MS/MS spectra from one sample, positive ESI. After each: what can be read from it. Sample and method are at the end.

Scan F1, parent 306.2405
strong (>30%): 219.174 [C15H23O+ loss of C4H9NO]
medium (5-30%): 203.143 [C14H19O+ loss of C5H13NO]
weak (<5%): 113.062 121.102 [C9H13+ loss of C10H19NO2]
Assignment: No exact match. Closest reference: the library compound, CCNCc1cc(C(C)(C)C)c(O)c(C(C)(C)C)c1 ([M+H]+ 264.2322), shifted by +42.0106 (+C2H2O). (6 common, 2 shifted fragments) Formula C19H31NO2, [M+H]+. The formula is firmer than the structure. It comes off at 1.2 min.

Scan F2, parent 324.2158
strong (>30%): 149.023 [C8H5O3+ loss of C10H25NO] 279.159 [C16H23O4+ loss of C2H7N] 324.219 [C18H30NO4+ precursor]
medium (5-30%): 87.047 115.075 [C6H11O2+] 205.088 279.098 289.199 307.215 [C18H29NO3+•]
weak (<5%): 57.073 59.056 101.064 173.117 201.045 261.164 307.237
Assignment: Ion formula C18H30NO4+; adduct and structure open. Class: Benzene and substituted derivatives. It comes off at 1.2 min.

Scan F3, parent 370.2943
strong (>30%): 370.296 [C21H40NO4+ precursor]
medium (5-30%): 85.030 [C4H5O2+] 311.220 313.122 314.124 353.170
weak (<5%): 83.050 [C5H7O+] 84.055 107.087 [C8H11+] 119.083 133.066 135.082 [C9H11O+] 135.123 144.102 [C7H14NO2+] 173.096 [C12H13O+ loss of C9H27NO3] 174.096 176.018 227.046 257.048 257.064 258.063 325.277 [C20H37O3+ loss of CH3NO] 335.263 352.323 353.194 353.235 353.263 353.276
Assignment: Fragments are those of a acylcarnitine. Mass fits CAR 14:1, C21H39NO4, as [M+H]+. It comes off at 0.9 min.

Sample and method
Run details: method: positive mode; run type: pooled QC
Study: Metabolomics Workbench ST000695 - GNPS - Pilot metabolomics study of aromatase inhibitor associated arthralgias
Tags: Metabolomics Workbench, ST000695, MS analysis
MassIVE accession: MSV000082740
